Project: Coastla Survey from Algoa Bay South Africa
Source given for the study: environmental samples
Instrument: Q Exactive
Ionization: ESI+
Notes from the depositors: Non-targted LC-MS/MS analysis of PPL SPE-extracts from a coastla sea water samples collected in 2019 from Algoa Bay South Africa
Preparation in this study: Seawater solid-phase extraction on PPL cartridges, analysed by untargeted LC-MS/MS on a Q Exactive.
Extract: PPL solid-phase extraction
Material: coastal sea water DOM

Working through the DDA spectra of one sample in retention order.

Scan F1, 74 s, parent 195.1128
strong (>30%): 89.060 177.102 [C10H13N2O+ (H2O lost)] 195.112 [C10H15N2O2+ (precursor)]
medium (5-30%): 107.086 [C8H11+ (C2H4N2O2 lost)] 133.086 135.080 [C9H11O+ (CH4N2O lost)] 135.116 136.076 [C8H10NO+ (C2H5NO lost)] 149.096 153.102 [C8H13N2O+ (C2H2O lost)] 178.086
weak (<5%): 121.101 [C9H13+ (CH2N2O2 lost)] 177.068 178.122
The ion is C10H15N2O2+.

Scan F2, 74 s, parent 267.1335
strong (>30%): 120.081 [C8H10N+] 267.135 [C13H19N2O4+ (precursor)]
medium (5-30%): 133.101 161.096 [C11H13O+] 231.135 249.124 [C13H17N2O3+ (H2O lost)]
weak (<5%): 119.086 [C9H11+] 147.080 [C10H11O+] 161.132 [C12H17+] 175.112 [C12H15O+ (CH4N2O3 lost)] 221.154 249.149
Ion C13H19N2O4+, likely [M+H]+ of C13H18N2O4; structure open.

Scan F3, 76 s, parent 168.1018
strong (>30%): 126.091 [C7H12NO+ (C2H2O lost)] 168.102 [C9H14NO2+ (precursor)]
medium (5-30%): 84.960 108.081 [C7H10N+ (C2H4O2 lost)] 126.055 [C6H8NO2+ (C3H6 lost)] 150.091 [C9H12NO+ (H2O lost)] 151.075 [C9H11O2+ (NH3 lost)]
Ion C9H14NO2+, likely [M+H]+ of C9H13NO2; structure open.

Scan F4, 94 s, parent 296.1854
strong (>30%): 296.186 [C16H26NO4+ (precursor)]
medium (5-30%): 120.081 [C8H10N+]
weak (<5%): 99.045 [C5H7O2+] 112.037 121.084 138.128 [C9H16N+] 225.121 251.103 251.139 261.149 [C16H21O3+ (H2O + NH3 lost)] 278.113 278.142 279.131 279.160 [C16H23O4+ (NH3 lost)]
The ion is C16H26NO4+.

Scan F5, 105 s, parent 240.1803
strong (>30%): 89.060 [C4H9O2+] 195.123 [C8H19O5+ (C2H7N lost)]
medium (5-30%): 133.086 151.097 [C6H15O4+ (C4H11NO lost)] 177.113 [C8H17O4+ (C2H9NO lost)] 222.149
weak (<5%): 107.071 [C4H11O3+]
Ion C10H26NO5+, likely [M+NH4]+ of C10H22O5; structure open.
Candidates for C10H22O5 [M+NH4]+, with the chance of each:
- 3,6,9,12-Tetraoxatetradecan-1-ol, CCOCCOCCOCCOCCO (0.43)
- something else (0.57)

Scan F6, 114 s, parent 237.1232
strong (>30%): 120.081 [C8H10N+] 237.124 [C12H17N2O3+ (precursor)]
medium (5-30%): 194.096 219.114 [C12H15N2O2+ (H2O lost)] 220.097 [C12H14NO3+ (NH3 lost)]
weak (<5%): 138.103 149.096 [C10H13O+ (C2H4N2O2 lost)] 177.089
Ion C12H17N2O3+, likely [M+H]+ of C12H16N2O3; structure open.

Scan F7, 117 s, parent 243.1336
strong (>30%): 84.045 [C4H6NO+] 86.097 [C5H12N+] 132.102 [C6H14NO2+] 197.129 [C10H17N2O2+ (CH2O2 lost)]
medium (5-30%): 81.070 [C6H9+] 93.071 [C7H9+] 100.112 [C6H14N+] 119.086 [C9H11+] 123.081 [C8H11O+] 129.066 [C5H9N2O2+] 183.117 198.112 [C10H16NO3+ (CH3NO lost)] 211.108 [C10H15N2O3+ (CH4O lost)] 225.125
The ion is C11H19N2O4+. Likely class: Carboxylic acids and derivatives.

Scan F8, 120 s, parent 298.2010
strong (>30%): 126.055 [C6H8NO2+] 168.102 [C9H14NO2+] 186.113 [C9H16NO3+] 280.191 [C16H26NO3+ (H2O lost)] 298.201 [C16H28NO4+ (precursor)]
medium (5-30%): 80.050 [C5H6N+] 83.086 [C6H11+] 88.040 [C3H6NO2+] 95.086 [C7H11+] 117.055 [C5H9O3+] 137.096 [C9H13O+] 253.118 263.130 264.122
The ion is C16H28NO4+.

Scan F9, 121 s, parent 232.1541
strong (>30%): 85.029 [C4H5O2+]
medium (5-30%): 86.097 [C5H12N+] 87.100 140.071 173.081 [C8H13O4+ (C3H9N lost)] 232.153 [C11H22NO4+ (precursor)]
weak (<5%): 208.955
acylcarnitine; CAR 4:0; C11H21NO4; [M+H]+.

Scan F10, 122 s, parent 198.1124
strong (>30%): 166.086 [C9H12NO2+ (CH4O lost)]
medium (5-30%): 120.045 [C7H6NO+ (C3H10O2 lost)] 123.068 151.063 [C8H9NO2+•] 198.112 [C10H16NO3+ (precursor)]
weak (<5%): 122.060 [C7H8NO+ (C3H8O2 lost)]
Ion C10H16NO3+, likely [M+H]+ of C10H15NO3; structure open.

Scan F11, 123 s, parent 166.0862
strong (>30%): 166.086 [C9H12NO2+ (precursor)]
medium (5-30%): 120.045 [C7H6NO+ (C2H6O lost)] 120.081 [C8H10N+ (CH2O2 lost)] 122.060 [C7H8NO+ (C2H4O lost)] 123.068 [C7H9NO+•] 124.076 [C7H10NO+ (C2H2O lost)] 138.055 [C7H8NO2+ (C2H4 lost)] 138.091 [C8H12NO+ (CO lost)] 148.076 [C9H10NO+ (H2O lost)] 148.112 151.063 [C8H9NO2+•]
weak (<5%): 121.065 [C8H9O+ (CH3NO lost)] 140.070 [C7H10NO2+ (C2H2 lost)] 149.082
The ion is C9H12NO2+.

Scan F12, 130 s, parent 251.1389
strong (>30%): 251.140 [C13H19N2O3+ (precursor)]
medium (5-30%): 233.129 [C13H17N2O2+ (H2O lost)]
weak (<5%): 105.070 [C8H9+] 131.085 [C10H11+] 133.101 145.101 [C11H13+] 151.087 [C8H11N2O+] 159.117 [C12H15+ (CH4N2O3 lost)] 187.112 189.139 [C12H17N2+ (CH2O3 lost)] 191.105 233.093 233.154 234.112 [C13H16NO3+ (NH3 lost)]
The ion is C13H19N2O3+.
